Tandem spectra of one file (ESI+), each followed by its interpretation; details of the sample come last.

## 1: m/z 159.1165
43.0542:51[C3H7+] 46.0289:15 47.0316:18 52.9475:60 53.0391:34 55.0544:417[C4H7+] 57.9348:274 65.0377:21 67.0532:10 68.9800:15 72.9849:14 77.0376:21 79.0538:28 81.0689:20 82.9558:12 84.0423:21 91.0533:350[C7H7+ (loss of C5H8)] 96.9202:16 96.9373:65 98.9606:181 103.0532:35 105.0695:76[C8H9+ (loss of C4H6)] 115.0538:250[C9H7+ (loss of C3H8)] 116.0615:39 117.0695:999[C9H9+ (loss of C3H6)] 119.0860:30 128.0611:36 129.0700:216[C10H9+ (loss of C2H6)] 130.0757:41 131.0846:163[C10H11+ (loss of C2H4)] 143.0870:22 144.0552:21 144.0908:64 157.0981:17 159.1154:83[precursor]
Interpretation: Composition C12H15+; not identified further. Estimated probability 0.99.

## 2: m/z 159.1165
41.0388:52[C3H5+] 43.0549:104[C3H7+] 52.9479:68 53.0391:34 55.0542:486[C4H7+] 57.0692:29 57.9349:167 65.0384:13 68.9413:12 81.0678:21 91.0539:291[C7H7+ (loss of C5H8)] 96.9369:50 96.9594:20 98.9610:137 103.0528:32 105.0696:68[C8H9+ (loss of C4H6)] 112.9397:17 113.9591:11 115.0537:300[C9H7+ (loss of C3H8)] 116.0607:19 117.0693:999[C9H9+ (loss of C3H6)] 118.0752:18 119.0864:21 127.0537:20 128.0606:16 129.0689:160[C10H9+ (loss of C2H6)] 130.0770:33 131.0857:155[C10H11+ (loss of C2H4)] 141.0676:10 143.0877:15 144.0923:55 159.1148:61[precursor]
Interpretation: Composition C12H15+; not identified further. Estimated probability 0.99.

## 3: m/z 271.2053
79.0545:109[C6H7+] 81.0706:240[C6H9+] 83.0847:235[C6H11+] 93.0693:441[C7H9+] 95.0848:324[C7H11+] 97.0642:810[C6H9O+] 105.0694:176[C8H9+] 107.0854:244[C8H11+] 109.1011:296[C8H13+] 109.9815:250 119.0846:271[C9H11+] 121.0997:271 123.0774:130 123.9963:272 129.0694:141[C10H9+] 131.0854:285[C10H11+] 133.1004:315[C10H13+] 135.1158:269[C10H15+] 137.0950:105[C9H13O+] 145.1010:267[C11H13+] 147.1162:296[C11H15+] 149.0952:165[C10H13O+] 157.0995:395 159.1163:361[C12H15+] 161.1324:396[C12H17+] 163.1085:162 171.1158:339[C13H15+] 175.1101:174 175.1456:286 189.1263:117[C13H17O+ (loss of C6H10)] 197.1310:217[C15H17+ (loss of C4H10O)] 211.1474:259[C16H19+ (loss of C3H8O)] 213.1626:545[C16H21+ (loss of C3H6O)] 225.1646:122 253.1940:999[C19H25+ (loss of H2O)] 271.2043:596[precursor]
Interpretation: Composition C19H27O+; not identified further. Likely class: Steroids and steroid derivatives. Estimated probability 1.00.
Possible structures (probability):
Dehydroepiandrosterone, CC12CCC3C(CC=C4CC(O)CCC43C)C1CCC2=O as [M+H-H2O]+: 0.30
CC12CCCC=C1CCC1C2=CCC2(C)C(=O)CCC12 as [M+H]+: 0.07
CC12CCC3C(C(O)C=C4CCCCC43C)C1CCC2=O as [M+H-H2O]+: 0.05
CC12CCC3C(CC=C4CCCC(O)C43C)C1CCC2=O as [M+H-H2O]+: 0.04
CC12CCC3C(CC=C4CCC(O)CC43C)C1CCC2=O as [M+H-H2O]+: 0.03
none of these: 0.51

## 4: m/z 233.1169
51.0224:14 55.0551:26 57.0713:28 59.0124:24 65.0369:24 67.0545:23 69.0345:39 91.0517:44 93.0692:17 105.0697:25[C8H9+] 107.0503:24 107.0833:14 111.9687:17 112.9887:15 115.0520:31 117.0692:220[C9H9+] 118.0782:21 121.0644:180[C8H9O+] 127.8624:19 131.0840:58 133.1000:14[C10H13+] 143.0818:19 143.9353:20 145.0619:31 145.1007:569[C11H13+ (loss of C3H4O3)] 153.0693:52[C12H9+ (loss of C2H8O3)] 155.0849:224[C12H11+ (loss of C2H6O3)] 158.0703:14 168.8633:31 173.0953:999[C12H13O+ (loss of C2H4O2)] 175.0717:17 177.0900:529[C11H13O2+ (loss of C3H4O)] 205.0811:14 205.1213:69[C13H17O2+ (loss of CO)] 218.0904:11 233.1161:69[precursor]
Interpretation: Level 3: related to the [M+H-H2O]+ ion of Ibuprofen carboxy acid, CC(Cc1ccc(C(C)C(=O)O)cc1)C(=O)O, with +CH2 (+14.0157 Da). Ion formula C14H17O3+. Most simply one more CH2 (methylated form or homolog), position undetermined. The scaffold is a hypothesis.

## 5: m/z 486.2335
70.0637:17 84.0794:24 85.0267:20 86.0964:53 95.0115:19 113.0218:13 129.0634:23 137.0591:70[C8H9O2+] 139.1101:26 141.0177:165[C6H5O4+] 143.1151:14 149.0594:84[C9H9O2+] 159.0260:35 161.0592:48[C10H9O2+] 177.0895:408 178.0928:23 179.0653:16 189.0907:52[C12H13O2+] 191.1093:14 199.1094:14 201.0912:13 202.0624:14 203.0689:19 247.1691:99[C16H23O2+] 257.1525:244[C17H21O2+] 258.1544:17 275.1635:999[C17H23O3+] 276.1667:57 277.0693:64 293.1716:54 317.1720:17 340.0422:14 359.1853:13 415.1750:25 440.0662:17 463.7005:16
Interpretation: C23H36NO10+; most likely C23H32O10 as [M+NH4]+. No structure assigned. Estimated probability 0.96.

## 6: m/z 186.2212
41.0388:461[C3H5+] 57.0703:933[C4H9+] 68.9331:29 74.0967:268[C4H12N+] 93.0681:25 97.9389:57 97.9518:55 107.0757:12 124.9640:64 128.1429:110[C8H18N+ (loss of C4H10)] 130.0723:39 130.1586:705[C8H20N+ (loss of C4H8)] 131.0869:36 132.0792:64 140.1398:63 141.1094:116 143.0674:48 153.9209:26 158.0969:43 159.0134:52 186.2202:999[precursor]
Interpretation: Composition C12H28N+; not identified further. Likely class: Organonitrogen compounds. Estimated probability 1.00.

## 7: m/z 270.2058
55.0551:47 57.0700:18 67.0552:21 79.0547:41[C6H7+] 81.0703:17 83.0860:125[C6H11+] 93.0698:20 97.1024:46 98.0958:33 99.0984:11 100.1122:175[C6H14N+] 105.0704:29 107.0865:77 114.0379:12 124.1117:239[C8H14N+] 125.0950:37 125.1094:18 133.1008:14 135.0799:14 142.1226:21 152.1068:999[C9H14NO+] 153.1070:14 166.9837:10 170.1162:51[C9H16NO2+] 171.1021:10 171.1183:13 194.9787:15 204.0483:37 207.0889:15 213.1641:18 224.1997:33 237.0267:17 238.0302:13 252.0490:233 252.1956:77[C15H26NO2+ (loss of H2O)] 255.0373:149
Interpretation: C15H28NO3+; most likely C15H27NO3 as [M+H]+. No structure assigned. Estimated probability 0.91.

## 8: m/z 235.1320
43.0177:144[C2H3O+] 55.0178:364[C3H3O+] 57.0710:245 65.0400:174 67.0544:86[C5H7+] 81.0705:66[C6H9+] 85.0648:506[C5H9O+] 95.0500:161 95.0820:59 100.9698:72 103.0540:169[C8H7+] 105.0696:82[C8H9+] 107.0487:317[C7H7O+] 113.0591:93[C6H9O2+] 118.0537:60 119.0468:114 119.0836:54 121.0266:472 122.0612:62 129.0633:129 133.0641:790[C9H9O+] 135.0814:252 146.0700:120 147.0793:327[C10H11O+ (loss of C4H8O2)] 147.1118:116 149.0590:999[C9H9O2+ (loss of C5H10O)] 149.9142:67 158.1089:147[C12H14+•] 159.0825:182 161.0953:386[C11H13O+ (loss of C3H6O2)] 162.9067:130 165.0911:58[C10H13O2+ (loss of C4H6O)] 173.0939:94 175.1138:159 177.0905:619[C11H13O2+ (loss of C3H6O)] 235.1296:57[precursor]
Interpretation: C14H19O3+; most likely C14H18O3 as [M+H]+. No structure assigned. Likely class: Organooxygen compounds. Estimated probability 0.91.
Possible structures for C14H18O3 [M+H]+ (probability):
1-(4-ethoxyphenyl)hexane-1,5-dione, CCOc1ccc(C(=O)CCCC(C)=O)cc1: 0.47
none of these: 0.53

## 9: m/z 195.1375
43.0185:177[C2H3O+] 43.0537:56[C3H7+] 55.0549:237[C4H7+] 55.9343:58 67.0544:771[C5H7+] 69.0704:127[C5H9+] 70.0673:136 73.0285:79[C3H5O2+] 79.0542:250[C6H7+] 81.0702:999[C6H9+] 83.0495:65[C5H7O+] 83.0845:72[C6H11+] 91.0550:161[C7H7+] 93.0698:354[C7H9+] 95.0856:338[C7H11+] 97.0651:125[C6H9O+ (loss of C6H10O)] 98.9493:78 99.0796:94[C6H11O+ (loss of C6H8O)] 105.0687:128[C8H9+ (loss of C4H10O2)] 107.0860:106[C8H11+ (loss of C4H8O2)] 110.0722:100 111.0408:81 120.9697:81 121.1020:155 131.0818:56 133.0999:67[C10H13+ (loss of C2H6O2)] 135.0784:67 135.1178:200 137.0963:105[C9H13O+ (loss of C3H6O)] 142.9254:77 144.0920:102 149.1316:68[C11H17+ (loss of CH2O2)] 149.9015:69 149.9722:76 154.9747:68 159.1150:90
Interpretation: Composition C12H19O2+; not identified further. Estimated probability 1.00.

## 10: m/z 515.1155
170.0728:21 185.0955:999 186.0984:74 241.0303:88 243.0455:18 285.0197:44 287.0358:117 303.0319:51 425.1200:65 427.1332:12 469.1071:106[C19H12F3N10O2+ (loss of CH2O2)] 470.1145:19 471.1225:26 483.1647:41 497.1021:57[C20H12F3N10O3+ (loss of H2O)] 515.1141:700[precursor]
Interpretation: Formula only (level 4): ion C20H14F3N10O4+; adduct uncertain.

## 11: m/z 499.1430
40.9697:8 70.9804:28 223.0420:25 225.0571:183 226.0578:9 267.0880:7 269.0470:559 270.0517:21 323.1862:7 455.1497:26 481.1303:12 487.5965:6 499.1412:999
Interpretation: No annotation.

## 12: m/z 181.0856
41.0395:61 43.0183:297[C2H3O+] 43.0547:640[C3H7+] 55.0183:65[C3H3O+] 55.0550:69[C4H7+] 57.0341:132[C3H5O+] 65.0387:206[C5H5+] 67.0542:135[C5H7+] 69.0344:53 71.0492:999[C4H7O+] 77.0384:60[C6H5+] 79.0543:172[C6H7+] 83.0488:52[C5H7O+ (loss of C5H6O2)] 91.0538:153[C7H7+ (loss of C3H6O3)] 93.0335:162[C6H5O+ (loss of C4H8O2)] 93.0698:116[C7H9+ (loss of C3H4O3)] 95.0494:30 95.0858:144[C7H11+ (loss of C3H2O3)] 105.0692:60[C8H9+ (loss of C2H4O3)] 107.0497:38 107.0859:93[C8H11+ (loss of C2H2O3)] 108.0572:123[C7H8O+•] 113.0227:82[C5H5O3+ (loss of C5H8)] 115.0550:45[C9H7+ (loss of CH6O3)] 117.0702:39 121.0283:345[C7H5O2+ (loss of C3H8O)] 121.0633:41 124.0517:37 135.0435:356[C8H7O2+ (loss of C2H6O)] 135.0805:105[C9H11O+ (loss of CH2O2)] 139.0384:675[C7H7O3+ (loss of C3H6)] 152.0469:204[C8H8O3+•] 153.0541:274[C8H9O3+ (loss of C2H4)] 153.0895:45 163.0747:332[C10H11O2+ (loss of H2O)] 181.0854:481[precursor]
Interpretation: Composition C10H13O3+; not identified further. May be an in-source fragment. Estimated probability 1.00.

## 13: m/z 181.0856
41.0391:56[C3H5+] 43.0184:302[C2H3O+] 43.0548:575[C3H7+] 55.0547:47[C4H7+] 57.0339:160[C3H5O+] 65.0389:231[C5H5+] 67.0546:142[C5H7+] 69.0337:36 69.0701:30 71.0494:999[C4H7O+] 77.0387:62[C6H5+] 79.0542:170[C6H7+] 81.0699:36 83.0491:52[C5H7O+ (loss of C5H6O2)] 91.0545:166[C7H7+ (loss of C3H6O3)] 93.0339:166[C6H5O+ (loss of C4H8O2)] 93.0699:98[C7H9+ (loss of C3H4O3)] 95.0859:114[C7H11+ (loss of C3H2O3)] 105.0697:39 107.0490:49[C7H7O+ (loss of C3H6O2)] 107.0853:136[C8H11+ (loss of C2H2O3)] 108.0568:119[C7H8O+•] 111.0440:32 113.0227:89[C5H5O3+ (loss of C5H8)] 121.0279:363[C7H5O2+ (loss of C3H8O)] 121.0639:55[C8H9O+ (loss of C2H4O2)] 123.0446:34 123.0807:30 124.0510:36 135.0435:242[C8H7O2+ (loss of C2H6O)] 135.0794:112[C9H11O+ (loss of CH2O2)] 139.0387:619[C7H7O3+ (loss of C3H6)] 152.0467:251[C8H8O3+•] 153.0539:308[C8H9O3+ (loss of C2H4)] 163.0750:405[C10H11O2+ (loss of H2O)] 181.0856:441[precursor]
Interpretation: Composition C10H13O3+; not identified further. May be an in-source fragment. Estimated probability 1.00.

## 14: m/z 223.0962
43.0187:25 43.0548:17 55.0184:11 57.0335:15 71.0495:61[C4H7O+] 79.0541:35 93.0325:12 93.0698:21 95.0855:19 107.0503:11 121.0282:23 135.0442:14 135.0800:29 139.0384:108[C7H7O3+ (loss of C5H8O)] 152.0463:21 153.0545:88[C8H9O3+ (loss of C4H6O)] 163.0753:133[C10H11O2+ (loss of C2H4O2)] 177.0899:18 181.0855:999[C10H13O3+ (loss of C2H2O)]
Interpretation: Composition C12H15O4+; not identified further. Likely class: Fatty Acyls. Estimated probability 1.00.
Possible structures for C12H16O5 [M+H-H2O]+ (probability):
CMPF, CCCc1oc(CCC(=O)O)c(C(=O)O)c1C: 0.30
none of these: 0.70

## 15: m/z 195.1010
41.0388:63[C3H5+] 43.0180:244[C2H3O+] 43.0543:546[C3H7+] 55.0180:681[C3H3O+] 57.0339:171[C3H5O+] 57.0697:125[C4H9+] 65.0387:85[C5H5+] 67.0537:170[C5H7+] 71.0491:999[C4H7O+] 77.0393:65[C6H5+] 79.0538:150[C6H7+] 81.0696:113[C6H9+] 91.0536:137[C7H7+] 93.0689:188[C7H9+] 95.0488:50[C6H7O+] 95.0853:131[C7H11+] 97.0648:62[C6H9O+ (loss of C5H6O2)] 105.0711:50 107.0488:72[C7H7O+ (loss of C4H8O2)] 107.0838:85 108.0559:119[C7H8O+•] 109.1002:114[C8H13+ (loss of C3H2O3)] 117.0686:49 121.0282:148[C7H5O2+ (loss of C4H10O)] 121.0636:69[C8H9O+ (loss of C3H6O2)] 123.0437:129[C7H7O2+ (loss of C4H8O)] 123.0812:48 135.0434:171[C8H7O2+ (loss of C3H8O)] 135.0803:99[C9H11O+ (loss of C2H4O2)] 153.0541:151[C8H9O3+ (loss of C3H6)] 163.0744:549[C10H11O2+ (loss of CH4O)] 165.0912:121[C10H13O2+ (loss of CH2O)] 166.0607:105 167.0714:57 177.0899:608[C11H13O2+ (loss of H2O)] 195.1001:599[precursor]
Interpretation: Composition C11H15O3+; not identified further. Estimated probability 1.00.

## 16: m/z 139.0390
41.0389:112[C3H5+ (loss of C4H2O3)] 43.0183:220[C2H3O+ (loss of C5H4O2)] 51.0233:15[C4H3+ (loss of C3H4O3)] 53.0390:78[C4H5+ (loss of C3H2O3)] 55.0182:47[C3H3O+ (loss of C4H4O2)] 55.0544:117[C4H7+ (loss of C3O3)] 60.9864:14 62.0155:11 65.0387:999[C5H5+ (loss of C2H2O3)] 67.0192:15 69.0344:38 71.0105:17 77.0377:13 79.0546:11 82.9315:16 83.0491:78[C5H7O+ (loss of C2O2)] 91.0546:33 93.0337:142[C6H5O+ (loss of CH2O2)] 93.0691:27 94.9570:16 96.9343:12 111.0454:50 118.9754:22 121.0291:101 122.0452:10 139.0368:44
Interpretation: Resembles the [M+H]+ spectrum of 4-hydroxy-3,5,6-trimethyl-2H-pyran-2-one (Cc1oc(=O)c(C)c(O)c1C, m/z 155.0703); the precursor differs by -CH4. So [M+H]+ of C7H6O3. Treat the relationship as a lead only.

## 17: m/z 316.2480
60.0809:118[C3H10N+] 71.0853:19[C5H11+] 85.0285:999[C4H5O2+] 95.0855:15[C7H11+] 144.1007:22[C7H14NO2+] 155.1424:53[C10H19O+] 228.1207:15 256.1148:11 257.1739:72[C14H25O4+ (loss of C3H9N)] 270.1314:11 316.2472:210[precursor]
Interpretation: [M+H]+ of CAR 10:0, C17H33NO4; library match, given at the level the spectrum supports. Class: acylcarnitine.

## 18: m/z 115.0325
41.0398:15 43.0295:35 44.0500:45[C2H6N+ (loss of C2HNS)] 44.9796:311[CHS+ (loss of C3H6N2)] 55.0175:11 57.0578:11 57.9347:50 59.9305:23 65.0393:16 69.9338:119 70.9414:31 72.9371:37 73.0107:999[C3H5S+ (loss of CH2N2)] 73.9320:65 74.9377:13 82.0523:18 88.0214:192[C3H6NS+ (loss of HCN)] 89.0399:10 97.0633:15 115.0324:628[precursor]
Interpretation: C4H7N2S+; most likely C4H6N2S as [M+H]+. No structure assigned. Estimated probability 0.99.
Possible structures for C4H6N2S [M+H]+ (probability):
4-methyl-1,3-thiazol-2-amine, Cc1csc(N)n1: 0.25
5-methyl-1,3-thiazol-2-amine, Cc1cnc(N)s1: 0.14
none of these: 0.61

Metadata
Sample origin: Homo sapiens
MS platform: 6545 Q-TOF LC/MS
Study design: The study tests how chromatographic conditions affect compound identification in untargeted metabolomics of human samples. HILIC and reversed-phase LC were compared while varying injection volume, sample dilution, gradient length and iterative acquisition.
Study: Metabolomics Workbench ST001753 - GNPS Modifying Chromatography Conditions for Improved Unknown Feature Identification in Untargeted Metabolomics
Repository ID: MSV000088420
